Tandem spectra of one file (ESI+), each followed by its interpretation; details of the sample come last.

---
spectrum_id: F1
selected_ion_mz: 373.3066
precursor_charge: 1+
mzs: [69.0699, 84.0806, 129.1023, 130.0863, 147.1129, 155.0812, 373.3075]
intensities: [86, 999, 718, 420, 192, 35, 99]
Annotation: Ion C20H41N2O4+, likely [M+H]+ of C20H40N2O4; structure open. Likely class: Carboxylic acids and derivatives. Estimated probability 1.00. It comes off at 8.2 min.
Structure candidates for C20H40N2O4 [M+H]+, most likely first: 3-hydroxytetradecanoyl lysine, CCCCCCCCCCCC(O)CC(=O)NC(CCCCN)C(=O)O (in silico) (0.12) | not listed (0.88)
Annotated peaks: 69.0699 = C5H9+ | 84.0806 = C5H10N+ | 129.1023 = C6H13N2O+ | 130.0863 = C6H12NO2+ | 147.1129 = C6H15N2O2+ | 373.3075 = C20H41N2O4+ (precursor)

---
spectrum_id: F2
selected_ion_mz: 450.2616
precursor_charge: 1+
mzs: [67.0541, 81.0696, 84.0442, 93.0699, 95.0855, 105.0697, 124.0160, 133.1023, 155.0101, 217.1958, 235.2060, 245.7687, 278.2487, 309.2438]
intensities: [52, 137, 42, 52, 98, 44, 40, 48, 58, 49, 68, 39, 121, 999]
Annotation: LPE 16:2, C21H40NO7P, [M+H]+; lysophosphatidylethanolamine by its class-specific fragments. It comes off at 7.9 min.
Annotated peaks: 67.0541 = C5H7+ | 81.0696 = C6H9+ | 84.0442 = C4H6NO+ | 93.0699 = C7H9+ | 95.0855 = C7H11+ | 105.0697 = C8H9+ | 124.0160 = C2H7NO3P+ | 155.0101 = C3H8O5P+ | 217.1958 = C16H25+ | 235.2060 = C16H27O+ | 278.2487 = C18H32NO+

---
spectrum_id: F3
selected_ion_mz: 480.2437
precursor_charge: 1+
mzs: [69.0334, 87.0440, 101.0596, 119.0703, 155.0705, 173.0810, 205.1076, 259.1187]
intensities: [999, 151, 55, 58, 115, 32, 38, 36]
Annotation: Ion C21H38NO11+, likely [M+NH4]+ of C21H34O11; structure open. Likely class: Carboxylic acids and derivatives. Estimated probability 0.99. It comes off at 8.1 min.
Structure candidates for C21H34O11 [M+NH4]+, most likely first: COC(=O)CC(C)OC(=O)CC(C)OC(=O)CC(C)OC(=O)CC(C)OC(=O)CC(C)O (in silico) (0.20) | not listed (0.80)
Annotated peaks: 69.0334 = C4H5O+ | 87.0440 = C4H7O2+ | 101.0596 = C5H9O2+ | 119.0703 = C5H11O3+ | 155.0705 = C8H11O3+

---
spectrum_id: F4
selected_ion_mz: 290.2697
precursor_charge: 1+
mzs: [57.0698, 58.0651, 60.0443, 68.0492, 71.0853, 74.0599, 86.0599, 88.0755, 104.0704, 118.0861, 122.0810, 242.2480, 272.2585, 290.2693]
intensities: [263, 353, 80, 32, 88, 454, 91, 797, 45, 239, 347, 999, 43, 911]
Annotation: Composition C16H36NO3+; not identified further. Likely class: Organonitrogen compounds. Estimated probability 0.99. It comes off at 8.4 min.
Annotated peaks: 57.0698 = C4H9+ | 58.0651 = C3H8N+ | 60.0443 = C2H6NO+ | 71.0853 = C5H11+ | 74.0599 = C3H8NO+ | 86.0599 = C4H8NO+ | 88.0755 = C4H10NO+ | 104.0704 = C4H10NO2+ | 118.0861 = C5H12NO2+ | 122.0810 = C4H12NO3+ | 242.2480 = C15H32NO+ loss of CH4O2 | 272.2585 = C16H34NO2+ loss of H2O | 290.2693 = C16H36NO3+ (precursor)

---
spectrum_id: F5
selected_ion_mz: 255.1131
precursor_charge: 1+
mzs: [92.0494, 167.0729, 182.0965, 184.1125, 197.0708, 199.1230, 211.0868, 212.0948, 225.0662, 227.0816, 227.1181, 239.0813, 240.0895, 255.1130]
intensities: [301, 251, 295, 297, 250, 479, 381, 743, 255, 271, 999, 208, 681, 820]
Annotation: Composition C15H15N2O2+; not identified further. Estimated probability 0.99. It comes off at 7.1 min.
Annotated peaks: 92.0494 = C6H6N+ | 167.0729 = C12H9N+• | 182.0965 = C13H12N+ loss of C2H3NO2 | 184.1125 = C13H14N+ loss of C2HNO2 | 197.0708 = C12H9N2O+ loss of C3H6O | 199.1230 = C13H15N2+ loss of C2O2 | 211.0868 = C13H11N2O+ loss of C2H4O | 212.0948 = C13H12N2O+• | 225.0662 = C13H9N2O2+ loss of C2H6 | 227.0816 = C13H11N2O2+ loss of C2H4 | 227.1181 = C14H15N2O+ loss of CO | 239.0813 = C14H11N2O2+ loss of CH4 | 240.0895 = C14H12N2O2+• | 255.1130 = C15H15N2O2+ (precursor)

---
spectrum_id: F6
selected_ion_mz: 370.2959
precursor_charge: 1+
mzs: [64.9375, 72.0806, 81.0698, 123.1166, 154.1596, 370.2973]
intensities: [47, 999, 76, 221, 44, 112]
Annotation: Composition C21H40NO4+; not identified further. Likely class: Fatty Acyls. Estimated probability 1.00. It comes off at 7.1 min.
Annotated peaks: 72.0806 = C4H10N+ | 81.0698 = C6H9+ | 123.1166 = C9H15+ | 154.1596 = C10H20N+ | 370.2973 = C21H40NO4+ (precursor)

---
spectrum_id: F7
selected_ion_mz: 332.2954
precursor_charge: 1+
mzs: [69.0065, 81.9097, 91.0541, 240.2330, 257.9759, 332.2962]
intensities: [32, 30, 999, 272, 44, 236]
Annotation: Composition C22H38NO+; not identified further. Estimated probability 0.99. It comes off at 7.8 min.
Structure candidates for C22H37NO [M+H]+, most likely first: N-Benzylpentadecanamide, CCCCCCCCCCCCCCC(=O)NCc1ccccc1 (0.14) | CC(C)CCC1(CCNCc2ccccc2)CCOC(C(C)C)C1 (0.03) | not listed (0.83)
Annotated peaks: 91.0541 = C7H7+ | 240.2330 = C15H30NO+ loss of C7H8 | 332.2962 = C22H38NO+ (precursor)

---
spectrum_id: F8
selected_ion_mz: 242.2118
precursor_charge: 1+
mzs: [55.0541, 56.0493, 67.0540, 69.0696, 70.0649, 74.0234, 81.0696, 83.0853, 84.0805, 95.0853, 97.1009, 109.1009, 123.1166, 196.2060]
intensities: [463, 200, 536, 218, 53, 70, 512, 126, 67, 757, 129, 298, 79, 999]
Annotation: Ion C14H28NO2+, likely [M+H]+ of C14H27NO2; structure open. Estimated probability 0.84. It comes off at 7.6 min.
Annotated peaks: 55.0541 = C4H7+ | 56.0493 = C3H6N+ | 67.0540 = C5H7+ | 69.0696 = C5H9+ | 70.0649 = C4H8N+ | 74.0234 = C2H4NO2+ | 81.0696 = C6H9+ | 83.0853 = C6H11+ | 84.0805 = C5H10N+ | 95.0853 = C7H11+ | 97.1009 = C7H13+ | 109.1009 = C8H13+ | 123.1166 = C9H15+ | 196.2060 = C13H26N+ loss of CH2O2

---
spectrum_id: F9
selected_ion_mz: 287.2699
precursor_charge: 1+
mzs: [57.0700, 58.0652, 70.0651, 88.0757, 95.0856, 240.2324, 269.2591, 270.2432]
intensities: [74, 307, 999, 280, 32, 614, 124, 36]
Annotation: Ion C16H35N2O2+, likely [M+H]+ of C16H34N2O2; structure open. Estimated probability 0.99. It comes off at 7.9 min.
Annotated peaks: 57.0700 = C4H9+ | 58.0652 = C3H8N+ | 70.0651 = C4H8N+ | 88.0757 = C4H10NO+ | 240.2324 = C15H30NO+ loss of CH5NO | 269.2591 = C16H33N2O+ loss of H2O

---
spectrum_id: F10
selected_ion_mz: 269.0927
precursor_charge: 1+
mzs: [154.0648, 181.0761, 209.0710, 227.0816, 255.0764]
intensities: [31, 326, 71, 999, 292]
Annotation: Ion C15H13N2O3+, likely [M+H]+ of C15H12N2O3; structure open. Likely class: Harmala alkaloids. Estimated probability 0.99. It comes off at 8.5 min.
Structure candidates for C15H12N2O3 [M+H]+, most likely first: COC(=O)c1cc2c([nH]c3ccccc32)c(C(C)=O)n1 (0.25) | COC(=O)c1cc2c([nH]c3ccccc32)c(C=CO)n1 (in silico) (0.05) | COC(=O)c1nc(C=O)c2[nH]c3ccccc3c2c1C (0.05) | not listed (0.65)
Annotated peaks: 181.0761 = C12H9N2+ loss of C3H4O3 | 209.0710 = C13H9N2O+ loss of C2H4O2 | 227.0816 = C13H11N2O2+ loss of C2H2O | 255.0764 = C14H11N2O3+ loss of CH2

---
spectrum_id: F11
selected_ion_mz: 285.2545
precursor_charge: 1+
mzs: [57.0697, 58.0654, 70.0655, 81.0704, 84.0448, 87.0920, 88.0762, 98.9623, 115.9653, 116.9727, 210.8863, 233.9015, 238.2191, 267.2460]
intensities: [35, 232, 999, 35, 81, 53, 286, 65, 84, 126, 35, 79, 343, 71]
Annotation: Composition C16H33N2O2+; not identified further. Estimated probability 0.99. It comes off at 7.2 min.
Annotated peaks: 58.0654 = C3H8N+ | 70.0655 = C4H8N+ | 84.0448 = C4H6NO+ | 87.0920 = C4H11N2+ | 88.0762 = C4H10NO+

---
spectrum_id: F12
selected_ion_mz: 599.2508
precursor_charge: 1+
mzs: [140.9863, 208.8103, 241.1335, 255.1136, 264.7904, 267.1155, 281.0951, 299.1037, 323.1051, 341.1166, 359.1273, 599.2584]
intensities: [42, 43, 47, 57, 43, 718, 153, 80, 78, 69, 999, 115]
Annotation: Ion C33H35N4O7+, likely [M+H]+ of C33H34N4O7; structure open. Likely class: Tetrapyrroles and derivatives. Estimated probability 0.91. It comes off at 7.4 min.
Structure candidates for C33H34N4O7 [M+H]+, most likely first: C=CC1=C(C)C(=O)NC1=Cc1[nH]c(C(=O)c2[nH]c(C=C3NC(=O)C(C)=C3CCC(=O)O)c(CCC(=O)O)c2C)c(C=C)c1C (0.20) | C=CC1=C(C)C(=Cc2[nH]c(C(=O)c3[nH]c(C=C4NC(=O)C(C)=C4CCC(=O)O)c(CCC(=O)O)c3C)c(C)c2C=C)NC1=O (0.19) | not listed (0.61)
Annotated peaks: 241.1335 = C15H17N2O+ | 255.1136 = C15H15N2O2+ | 267.1155 = C21H15+ | 281.0951 = C21H13O+ | 299.1037 = C16H15N2O4+ | 341.1166 = C23H17O3+

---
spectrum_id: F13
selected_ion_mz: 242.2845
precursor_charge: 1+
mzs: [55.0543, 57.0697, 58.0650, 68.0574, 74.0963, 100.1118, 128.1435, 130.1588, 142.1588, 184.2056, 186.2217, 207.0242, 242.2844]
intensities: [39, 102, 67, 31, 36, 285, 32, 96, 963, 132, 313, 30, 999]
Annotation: Tetrabutylammonium, C16H36N, [M]+, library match (level 2). SMILES C(C)CC[N+](CCCC)(CCCC)CCCC. Class: Organonitrogen compounds. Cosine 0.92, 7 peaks. It comes off at 7.3 min.
Annotated peaks: 74.0963 = C4H12N+ | 100.1118 = C6H14N+ | 128.1435 = C8H18N+ | 130.1588 = C8H20N+ | 142.1588 = C9H20N+ | 184.2056 = C12H26N+ loss of C4H10 | 186.2217 = C12H28N+ loss of C4H8 | 242.2844 = C16H36N+ (precursor)

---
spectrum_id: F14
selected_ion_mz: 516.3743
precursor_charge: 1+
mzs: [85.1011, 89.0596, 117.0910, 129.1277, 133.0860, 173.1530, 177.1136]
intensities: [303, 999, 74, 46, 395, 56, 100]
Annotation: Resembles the [M+NH4]+ spectrum of Polidocanol (CCCCCCCCCCCCOCCOCCOCCOCCOCCOCCOCCOCCOCCO, m/z 600.4681); the precursor differs by -C6H12. So [M+NH4]+ of C24H50O10. The formula is firmer than the structure. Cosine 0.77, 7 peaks. It comes off at 8.2 min.
Annotated peaks: 85.1011 = C6H13+ | 89.0596 = C4H9O2+ | 117.0910 = C6H13O2+ | 129.1277 = C8H17O+ | 133.0860 = C6H13O3+ | 173.1530 = C10H21O2+

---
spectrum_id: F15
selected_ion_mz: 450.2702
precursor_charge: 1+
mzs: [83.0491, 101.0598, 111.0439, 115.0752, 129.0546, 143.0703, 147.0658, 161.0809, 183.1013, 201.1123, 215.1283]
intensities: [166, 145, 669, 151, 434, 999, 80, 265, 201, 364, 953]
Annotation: Ion C21H40NO9+, likely [M+NH4]+ of C21H36O9; structure open. Estimated probability 0.98. It comes off at 8.3 min.
Annotated peaks: 83.0491 = C5H7O+ | 101.0598 = C5H9O2+ | 111.0439 = C6H7O2+ | 115.0752 = C6H11O2+ | 129.0546 = C6H9O3+ | 143.0703 = C7H11O3+ | 147.0658 = C6H11O4+ | 161.0809 = C7H13O4+ | 183.1013 = C10H15O3+ | 201.1123 = C10H17O4+ | 215.1283 = C11H19O4+

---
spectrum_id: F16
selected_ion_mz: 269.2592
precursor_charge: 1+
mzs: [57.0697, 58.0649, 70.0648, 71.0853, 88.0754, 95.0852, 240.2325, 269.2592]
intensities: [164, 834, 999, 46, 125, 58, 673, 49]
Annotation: Composition C16H33N2O+; not identified further. Estimated probability 1.00. It comes off at 7.9 min.
Annotated peaks: 57.0697 = C4H9+ | 58.0649 = C3H8N+ | 70.0648 = C4H8N+ | 71.0853 = C5H11+ | 88.0754 = C4H10NO+ | 95.0852 = C7H11+ | 240.2325 = C15H30NO+ loss of CH3N | 269.2592 = C16H33N2O+ (precursor)

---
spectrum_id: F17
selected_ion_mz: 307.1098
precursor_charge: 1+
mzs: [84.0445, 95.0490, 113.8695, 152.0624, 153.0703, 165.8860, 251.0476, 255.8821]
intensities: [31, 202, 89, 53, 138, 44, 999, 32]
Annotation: Ion C16H20O4P+, likely [M+H]+ of C16H19O4P; structure open. Likely class: Organic phosphoric acids and derivatives. Estimated probability 0.96. It comes off at 8.2 min.
Structure candidates for C16H19O4P [M+H]+, most likely first: butyl diphenyl phosphate, CCCCOP(=O)(Oc1ccccc1)Oc1ccccc1 (0.37) | butan-2-yl diphenyl phosphate, CCC(C)OP(=O)(Oc1ccccc1)Oc1ccccc1 (0.06) | not listed (0.57)
Annotated peaks: 95.0490 = C6H7O+ | 153.0703 = C12H9+ | 251.0476 = C12H12O4P+ loss of C4H8

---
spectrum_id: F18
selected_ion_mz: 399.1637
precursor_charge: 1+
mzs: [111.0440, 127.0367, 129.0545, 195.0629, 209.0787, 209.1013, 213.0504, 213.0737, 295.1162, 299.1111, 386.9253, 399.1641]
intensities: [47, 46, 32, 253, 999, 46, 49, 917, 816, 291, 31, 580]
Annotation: Ion C17H28NaO9+, likely [M+Na]+ of C17H28O9; structure open. Likely class: Carboxylic acids and derivatives. Estimated probability 0.99. It comes off at 7.2 min.
Structure candidates for C17H28O9 [M+Na]+, most likely first: COC(=O)CC(C)OC(=O)CC(C)OC(=O)CC(C)OC(=O)CC(C)O (in silico) (0.20) | not listed (0.80)
Annotated peaks: 111.0440 = C6H7O2+ | 127.0367 = C4H8NaO3+ | 195.0629 = C8H12NaO4+ | 209.0787 = C9H14NaO4+ | 209.1013 = C8H17O6+ | 213.0737 = C8H14NaO5+ | 399.1641 = C17H28NaO9+ (precursor)

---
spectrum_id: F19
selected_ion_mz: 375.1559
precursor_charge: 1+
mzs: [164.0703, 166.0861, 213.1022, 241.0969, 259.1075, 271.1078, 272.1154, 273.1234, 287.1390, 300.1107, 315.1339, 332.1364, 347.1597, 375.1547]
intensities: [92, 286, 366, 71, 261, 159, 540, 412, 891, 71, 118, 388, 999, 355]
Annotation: Ion C19H23N2O6+, likely [M+H]+ of C19H22N2O6; structure open. Estimated probability 0.84. It comes off at 7.4 min.
Structure candidates for C19H22N2O6 [M+H]+, most likely first: Cc1c(C=O)[nH]c(Cc2[nH]c(C=O)c(C)c2CCC(=O)O)c1CCC(=O)O (0.27) | COC(=O)CCc1c(C=O)[nH]c(C=C2NC(=O)C(CCC(=O)O)=C2C)c1C (in silico) (0.04) | COC(=O)CCc1c(C=C2NC(=O)C(C)=C2CCC(=O)O)[nH]c(C=O)c1C (in silico) (0.03) | not listed (0.66)
Annotated peaks: 164.0703 = C9H10NO2+ | 166.0861 = C9H12NO2+ | 213.1022 = C13H13N2O+ | 241.0969 = C14H13N2O2+ | 259.1075 = C14H15N2O3+ | 271.1078 = C15H15N2O3+ | 272.1154 = C15H16N2O3+• | 273.1234 = C15H17N2O3+ | 287.1390 = C16H19N2O3+ loss of C3H4O3 | 315.1339 = C17H19N2O4+ loss of C2H4O2 | 332.1364 = C17H20N2O5+• | 347.1597 = C18H23N2O5+ loss of CO | 375.1547 = C19H23N2O6+ (precursor)

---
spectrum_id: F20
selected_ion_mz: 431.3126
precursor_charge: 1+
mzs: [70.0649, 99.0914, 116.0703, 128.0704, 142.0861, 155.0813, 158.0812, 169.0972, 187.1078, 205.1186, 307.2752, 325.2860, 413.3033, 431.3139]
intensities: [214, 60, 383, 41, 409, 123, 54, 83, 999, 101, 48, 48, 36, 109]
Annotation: Ion C22H43N2O6+, likely [M+H]+ of C22H42N2O6; structure open. Likely class: Carboxylic acids and derivatives. Estimated probability 0.98. It comes off at 8.4 min.
Annotated peaks: 70.0649 = C4H8N+ | 99.0914 = C5H11N2+ | 116.0703 = C5H10NO2+ | 128.0704 = C6H10NO2+ | 142.0861 = C7H12NO2+ | 155.0813 = C7H11N2O2+ | 158.0812 = C7H12NO3+ | 169.0972 = C8H13N2O2+ | 187.1078 = C8H15N2O3+ | 205.1186 = C8H17N2O4+ | 307.2752 = C19H35N2O+ | 325.2860 = C19H37N2O2+ | 431.3139 = C22H43N2O6+ (precursor)

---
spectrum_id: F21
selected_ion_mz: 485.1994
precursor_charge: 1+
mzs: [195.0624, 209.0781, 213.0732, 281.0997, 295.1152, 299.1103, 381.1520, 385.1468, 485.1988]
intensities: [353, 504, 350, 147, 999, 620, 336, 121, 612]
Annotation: Ion C21H34NaO11+, likely [M+Na]+ of C21H34O11; structure open. Likely class: Carboxylic acids and derivatives. Estimated probability 1.00. It comes off at 8.2 min.
Structure candidates for C21H34O11 [M+Na]+, most likely first: COC(=O)CC(C)OC(=O)CC(C)OC(=O)CC(C)OC(=O)CC(C)OC(=O)CC(C)O (in silico) (0.23) | not listed (0.77)
Annotated peaks: 195.0624 = C8H12NaO4+ | 209.0781 = C9H14NaO4+ | 213.0732 = C8H14NaO5+ | 281.0997 = C12H18NaO6+ | 295.1152 = C13H20NaO6+ | 299.1103 = C12H20NaO7+ | 381.1520 = C17H26NaO8+ | 385.1468 = C16H26NaO9+ | 485.1988 = C21H34NaO11+ (precursor)

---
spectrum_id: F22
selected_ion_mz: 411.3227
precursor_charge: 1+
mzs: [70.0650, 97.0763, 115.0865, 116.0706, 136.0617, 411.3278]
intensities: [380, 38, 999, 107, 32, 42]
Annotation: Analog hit: FA 16:1 amide of ornithine | [M+H]+ | delta +42.0106 | +C2H2O. Formula C23H42N2O4, [M+H]+. It comes off at 7.4 min.
Annotated peaks: 70.0650 = C4H8N+ | 97.0763 = C5H9N2+ | 115.0865 = C5H11N2O+ | 116.0706 = C5H10NO2+

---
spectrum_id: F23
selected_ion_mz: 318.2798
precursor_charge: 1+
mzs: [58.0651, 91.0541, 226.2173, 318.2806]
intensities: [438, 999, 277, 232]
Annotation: Composition C21H36NO+; not identified further. Likely class: Benzene and substituted derivatives. Estimated probability 1.00. It comes off at 7.2 min.
Annotated peaks: 58.0651 = C3H8N+ | 91.0541 = C7H7+ | 226.2173 = C14H28NO+ loss of C7H8 | 318.2806 = C21H36NO+ (precursor)

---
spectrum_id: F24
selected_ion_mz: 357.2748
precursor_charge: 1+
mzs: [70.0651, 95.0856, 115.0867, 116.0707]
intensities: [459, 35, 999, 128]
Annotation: Ion C19H37N2O4+, likely [M+H]+ of C19H36N2O4; structure open. Likely class: Carboxylic acids and derivatives. Estimated probability 0.90. It comes off at 7.5 min.
Annotated peaks: 70.0651 = C4H8N+ | 115.0867 = C5H11N2O+ | 116.0707 = C5H10NO2+

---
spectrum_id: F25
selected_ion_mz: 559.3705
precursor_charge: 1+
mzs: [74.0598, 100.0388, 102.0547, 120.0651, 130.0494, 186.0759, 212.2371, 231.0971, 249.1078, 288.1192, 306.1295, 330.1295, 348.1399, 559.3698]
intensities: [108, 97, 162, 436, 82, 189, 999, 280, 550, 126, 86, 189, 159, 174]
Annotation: Ion C27H51N4O8+, likely [M+H]+ of C27H50N4O8; structure open. Likely class: Carboxylic acids and derivatives. Estimated probability 0.96. It comes off at 8.4 min.
Annotated peaks: 74.0598 = C3H8NO+ | 100.0388 = C4H6NO2+ | 102.0547 = C4H8NO2+ | 120.0651 = C4H10NO3+ | 130.0494 = C5H8NO3+ | 186.0759 = C8H12NO4+ | 212.2371 = C14H30N+ | 231.0971 = C9H15N2O5+ | 249.1078 = C9H17N2O6+ | 288.1192 = C11H18N3O6+ | 306.1295 = C11H20N3O7+ | 330.1295 = C13H20N3O7+ | 348.1399 = C13H22N3O8+ | 559.3698 = C27H51N4O8+ (precursor)

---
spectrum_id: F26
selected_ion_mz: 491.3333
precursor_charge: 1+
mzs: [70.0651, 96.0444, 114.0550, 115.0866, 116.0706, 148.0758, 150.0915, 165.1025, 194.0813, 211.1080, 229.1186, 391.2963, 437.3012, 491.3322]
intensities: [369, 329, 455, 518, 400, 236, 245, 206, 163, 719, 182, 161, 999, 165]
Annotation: Ion C24H47N2O8+, likely [M+H]+ of C24H46N2O8; structure open. Estimated probability 0.94. It comes off at 8.0 min.
Annotated peaks: 70.0651 = C4H8N+ | 96.0444 = C5H6NO+ | 114.0550 = C5H8NO2+ | 115.0866 = C5H11N2O+ | 116.0706 = C5H10NO2+ | 148.0758 = C9H10NO+ | 150.0915 = C9H12NO+ | 165.1025 = C9H13N2O+ | 194.0813 = C10H12NO3+ | 211.1080 = C10H15N2O3+ | 229.1186 = C10H17N2O4+ | 391.2963 = C23H39N2O3+ | 437.3012 = C24H41N2O5+ loss of 3 H2O | 491.3322 = C24H47N2O8+ (precursor)

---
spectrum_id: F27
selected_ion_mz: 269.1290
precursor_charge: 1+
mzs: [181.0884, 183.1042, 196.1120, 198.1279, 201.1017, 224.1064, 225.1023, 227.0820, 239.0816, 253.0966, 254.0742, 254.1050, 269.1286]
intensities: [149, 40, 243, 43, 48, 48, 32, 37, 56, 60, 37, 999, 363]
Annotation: Ion C16H17N2O2+, likely [M+H]+ of C16H16N2O2; structure open. Estimated probability 0.95. It comes off at 7.2 min.
Structure candidates for C16H16N2O2 [M+H]+, most likely first: C=C1C=C(C)c2cc3c(C)cc(O)nc3c(O)c2N1C (0.17) | 3-(1-methylindol-3-yl)-4-propan-2-ylpyrrole-2,5-dione, CC(C)C1=C(c2cn(C)c3ccccc23)C(=O)NC1=O (0.11) | CC1=C(C)CC2=C(C1)C(=O)c1nc(C)c(C)nc1C2=O (0.07) | CC1CC2C(=O)NC(=O)C2c2c1c1ccccc1n2C (0.04) | not listed (0.61)
Annotated peaks: 181.0884 = C13H11N+• | 196.1120 = C14H14N+ loss of C2H3NO2 | 198.1279 = C14H16N+ loss of C2HNO2 | 201.1017 = C12H13N2O+ loss of C4H4O | 224.1064 = C15H14NO+ loss of CH3NO | 239.0816 = C14H11N2O2+ loss of C2H6 | 253.0966 = C15H13N2O2+ loss of CH4 | 254.1050 = C15H14N2O2+• | 269.1286 = C16H17N2O2+ (precursor)

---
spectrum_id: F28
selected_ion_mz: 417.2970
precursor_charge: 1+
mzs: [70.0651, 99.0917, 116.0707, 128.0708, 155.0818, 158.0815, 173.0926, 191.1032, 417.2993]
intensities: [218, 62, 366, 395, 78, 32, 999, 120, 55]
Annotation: Ion C21H41N2O6+, likely [M+H]+ of C21H40N2O6; structure open. Likely class: Carboxylic acids and derivatives. Estimated probability 1.00. It comes off at 8.4 min.
Annotated peaks: 70.0651 = C4H8N+ | 99.0917 = C5H11N2+ | 116.0707 = C5H10NO2+ | 128.0708 = C6H10NO2+ | 155.0818 = C7H11N2O2+ | 173.0926 = C7H13N2O3+ | 191.1032 = C7H15N2O4+ | 417.2993 = C21H41N2O6+ (precursor)

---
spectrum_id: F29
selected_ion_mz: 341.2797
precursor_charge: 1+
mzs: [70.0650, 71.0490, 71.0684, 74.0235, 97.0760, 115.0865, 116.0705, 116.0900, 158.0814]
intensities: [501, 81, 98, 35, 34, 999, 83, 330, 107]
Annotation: Composition C19H37N2O3+; not identified further. Likely class: Carboxylic acids and derivatives. Estimated probability 0.99. It comes off at 8.1 min.
Structure candidates for C19H38N2O4 [M+H-H2O]+, most likely first: 3-hydroxytetradecanoyl ornithine, CCCCCCCCCCCC(O)CC(=O)NC(CCCN)C(=O)O (0.30) | not listed (0.70)
Annotated peaks: 70.0650 = C4H8N+ | 71.0490 = C4H7O+ | 115.0865 = C5H11N2O+ | 116.0705 = C5H10NO2+ | 158.0814 = C7H12NO3+

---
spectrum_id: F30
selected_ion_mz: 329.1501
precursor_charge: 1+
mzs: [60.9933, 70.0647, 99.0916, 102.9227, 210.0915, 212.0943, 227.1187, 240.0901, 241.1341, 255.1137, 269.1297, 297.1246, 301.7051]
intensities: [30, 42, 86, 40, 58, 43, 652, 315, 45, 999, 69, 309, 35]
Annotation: Ion C18H21N2O4+, likely [M+H]+ of C18H20N2O4; structure open. Estimated probability 0.88. It comes off at 8.3 min.
Annotated peaks: 70.0647 = C4H8N+ | 99.0916 = C5H11N2+ | 210.0915 = C14H12NO+ | 227.1187 = C14H15N2O+ | 240.0901 = C14H12N2O2+• | 241.1341 = C15H17N2O+ loss of C3H4O3 | 255.1137 = C15H15N2O2+ loss of C3H6O2 | 297.1246 = C17H17N2O3+ loss of CH4O

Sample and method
Species: Burkholderia
Mass spectrometer: Orbitrap ID-X
Method: Orbitrap ID-X LC-MS/MS
Medium: M20
Extract: methanol pellet extraction
Title: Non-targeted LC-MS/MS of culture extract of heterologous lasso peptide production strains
